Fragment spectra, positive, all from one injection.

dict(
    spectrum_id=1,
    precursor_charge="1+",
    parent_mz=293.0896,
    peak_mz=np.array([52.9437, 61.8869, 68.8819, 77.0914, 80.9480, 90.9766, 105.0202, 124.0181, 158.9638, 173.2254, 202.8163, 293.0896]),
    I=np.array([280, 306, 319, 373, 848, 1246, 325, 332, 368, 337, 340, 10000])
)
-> Unknown. Eluted at 149 s.

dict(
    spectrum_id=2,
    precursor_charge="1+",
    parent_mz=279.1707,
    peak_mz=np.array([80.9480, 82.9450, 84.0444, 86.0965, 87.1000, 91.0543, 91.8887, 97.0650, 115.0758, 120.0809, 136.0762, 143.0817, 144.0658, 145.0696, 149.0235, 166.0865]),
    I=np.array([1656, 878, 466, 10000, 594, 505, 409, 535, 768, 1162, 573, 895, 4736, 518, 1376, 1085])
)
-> C15H23N2O3+; most likely C15H22N2O3 as [M+H]+. No structure assigned. Eluted at 156 s.
Structure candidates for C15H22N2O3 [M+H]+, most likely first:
  H-Leu-Phe-OH, CC(C)CC(N)C(=O)NC(Cc1ccccc1)C(=O)O (20%)
  H-Ile-Phe, CCC(C)C(N)C(=O)NC(Cc1ccccc1)C(=O)O (12%)
  not listed (68%)
Peak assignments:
  84.0444: C4H6NO+ (loss of C11H17NO2)
  86.0965: C5H12N+ (loss of C10H11NO3)
  91.0543: C7H7+ (loss of C8H16N2O3)
  97.0650: C6H9O+ (loss of C9H14N2O2)
  115.0758: C6H11O2+ (loss of C9H12N2O)
  120.0809: C8H10N+ (loss of C7H13NO3)
  136.0762: C8H10NO+ (loss of C7H13NO2)
  143.0817: C6H11N2O2+ (loss of C9H12O)
  144.0658: C6H10NO3+ (loss of C9H13N)
  149.0235: C8H5O3+ (loss of C7H18N2)
  166.0865: C9H12NO2+ (loss of C6H11NO)

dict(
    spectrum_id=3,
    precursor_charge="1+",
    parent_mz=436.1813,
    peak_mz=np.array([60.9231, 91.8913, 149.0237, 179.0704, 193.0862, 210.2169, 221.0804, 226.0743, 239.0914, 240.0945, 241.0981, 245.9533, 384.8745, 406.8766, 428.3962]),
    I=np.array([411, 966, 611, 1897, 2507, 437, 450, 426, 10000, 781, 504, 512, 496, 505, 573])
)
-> No annotation. Eluted at 158 s.

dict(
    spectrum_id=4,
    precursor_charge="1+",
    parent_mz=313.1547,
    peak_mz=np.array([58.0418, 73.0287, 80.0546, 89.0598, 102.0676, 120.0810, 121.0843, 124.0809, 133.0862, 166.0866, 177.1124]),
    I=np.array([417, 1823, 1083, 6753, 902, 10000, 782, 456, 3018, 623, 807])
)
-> [M+H]+ of C18H20N2O3: Phe-Phe, NC(Cc1ccccc1)C(=O)NC(Cc1ccccc1)C(=O)O, or an isomer much like it. Eluted at 165 s.
Structure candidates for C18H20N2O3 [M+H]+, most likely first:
  Phe-Phe, NC(Cc1ccccc1)C(=O)NC(Cc1ccccc1)C(=O)O (90%)
  not listed (10%)
Peak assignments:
  73.0287: C3H5O2+
  120.0810: C8H10N+ (loss of C10H11NO3)
  166.0866: C9H12NO2+ (loss of C9H9NO)

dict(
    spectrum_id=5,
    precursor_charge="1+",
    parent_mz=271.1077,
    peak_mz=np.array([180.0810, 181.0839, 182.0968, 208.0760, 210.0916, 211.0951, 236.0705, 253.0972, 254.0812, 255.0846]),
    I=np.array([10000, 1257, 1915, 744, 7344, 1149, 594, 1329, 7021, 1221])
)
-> Level 2: 10,11-Dihydro-10,11-dihydroxycarbamazepine | C15H14N2O3 | [M+H]+ | NC(=O)N1c2ccccc2C(O)C(O)c2ccccc21. Eluted at 171 s.
Peak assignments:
  180.0810: C13H10N+ (loss of C2H5NO3)
  182.0968: C13H12N+ (loss of C2H3NO3)
  208.0760: C14H10NO+ (loss of CH5NO2)
  210.0916: C14H12NO+ (loss of CH3NO2)
  236.0705: C15H10NO2+ (loss of H2O + NH3)
  253.0972: C15H13N2O2+ (loss of H2O)
  254.0812: C15H12NO3+ (loss of NH3)

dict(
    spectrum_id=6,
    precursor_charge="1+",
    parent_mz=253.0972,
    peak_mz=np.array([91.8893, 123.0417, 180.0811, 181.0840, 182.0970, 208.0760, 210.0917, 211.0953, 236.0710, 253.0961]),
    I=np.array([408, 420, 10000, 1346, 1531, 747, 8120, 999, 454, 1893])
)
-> Composition C15H13N2O2+; not identified further. Eluted at 173 s.
Peak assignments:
  180.0811: C13H10N+ (loss of C2H3NO2)
  182.0970: C13H12N+ (loss of C2HNO2)
  208.0760: C14H10NO+ (loss of CH3NO)
  210.0917: C14H12NO+ (loss of HNCO)
  236.0710: C15H10NO2+ (loss of NH3)
  253.0961: C15H13N2O2+ precursor

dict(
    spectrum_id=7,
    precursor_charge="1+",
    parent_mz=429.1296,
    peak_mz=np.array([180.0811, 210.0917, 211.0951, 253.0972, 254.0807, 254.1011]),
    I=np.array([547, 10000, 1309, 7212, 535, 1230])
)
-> C21H21N2O8+; most likely C21H20N2O8 as [M+H]+. No structure assigned. Class: Benzazepines. Eluted at 176 s.
Structure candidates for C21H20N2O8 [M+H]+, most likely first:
  O=C(O)C1OC(NC(=O)N2c3ccccc3C3OC3c3ccccc32)C(O)C(O)C1O (41%)
  O=C1Cc2ccccc2N(C(=O)NC2OC(C(=O)O)C(O)C(O)C2O)c2ccccc21 (12%)
  NC(=O)N1c2ccccc2C=C(OC2OC(C(=O)O)C(O)C(O)C2O)c2ccccc21 (9%)
  not listed (38%)
Peak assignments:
  180.0811: C13H10N+
  210.0917: C14H12NO+
  253.0972: C15H13N2O2+ (loss of C6H8O6)
  254.0807: C15H12NO3+ (loss of C6H9NO5)

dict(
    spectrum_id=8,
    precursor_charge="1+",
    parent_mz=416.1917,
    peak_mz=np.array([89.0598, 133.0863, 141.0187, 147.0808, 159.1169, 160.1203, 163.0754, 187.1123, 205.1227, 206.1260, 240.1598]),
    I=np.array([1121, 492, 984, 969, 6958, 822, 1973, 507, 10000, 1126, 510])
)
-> C19H30NO9+; most likely C19H26O9 as [M+NH4]+. No structure assigned. Eluted at 178 s.
Peak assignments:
  89.0598: C4H9O2+
  133.0863: C6H13O3+
  141.0187: C6H5O4+
  147.0808: C10H11O+
  159.1169: C12H15+
  163.0754: C10H11O2+
  187.1123: C13H15O+
  205.1227: C13H17O2+
  240.1598: C13H22NO3+ (loss of C6H8O6)

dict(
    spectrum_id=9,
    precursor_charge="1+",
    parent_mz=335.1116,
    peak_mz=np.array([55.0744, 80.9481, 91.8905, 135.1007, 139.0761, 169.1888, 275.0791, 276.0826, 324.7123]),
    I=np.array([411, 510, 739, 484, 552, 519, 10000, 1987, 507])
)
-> No confident match or formula. Eluted at 181 s.

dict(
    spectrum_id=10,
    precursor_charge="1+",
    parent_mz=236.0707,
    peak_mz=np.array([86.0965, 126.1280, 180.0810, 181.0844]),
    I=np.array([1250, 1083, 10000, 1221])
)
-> Composition C15H10NO2+; not identified further. This ion alone may not settle the call. Eluted at 194 s.
Peak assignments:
  180.0810: C13H10N+ (loss of C2O2)

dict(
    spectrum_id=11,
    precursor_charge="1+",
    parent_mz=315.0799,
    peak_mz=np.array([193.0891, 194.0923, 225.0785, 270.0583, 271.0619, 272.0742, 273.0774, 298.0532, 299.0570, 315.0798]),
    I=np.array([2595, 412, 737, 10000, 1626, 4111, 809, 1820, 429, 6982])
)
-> C16H15N2O3S+; most likely C16H14N2O3S as [M+H]+. No structure assigned. Eluted at 197 s.
Peak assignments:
  193.0891: C14H11N+•
  270.0583: C15H12NO2S+ (loss of CH3NO)
  272.0742: C15H14NO2S+ (loss of HNCO)
  298.0532: C16H12NO3S+ (loss of NH3)
  315.0798: C16H15N2O3S+ precursor

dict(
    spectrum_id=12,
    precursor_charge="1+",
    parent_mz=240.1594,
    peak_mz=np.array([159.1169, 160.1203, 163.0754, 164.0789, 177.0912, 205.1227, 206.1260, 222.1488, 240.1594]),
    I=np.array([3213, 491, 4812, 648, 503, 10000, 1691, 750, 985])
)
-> Composition C13H22NO3+; not identified further. Eluted at 202 s.
Peak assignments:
  159.1169: C12H15+ (loss of CH7NO3)
  163.0754: C10H11O2+ (loss of C3H11NO)
  177.0912: C11H13O2+ (loss of C2H9NO)
  205.1227: C13H17O2+ (loss of H2O + NH3)
  222.1488: C13H20NO2+ (loss of H2O)
  240.1594: C13H22NO3+ precursor
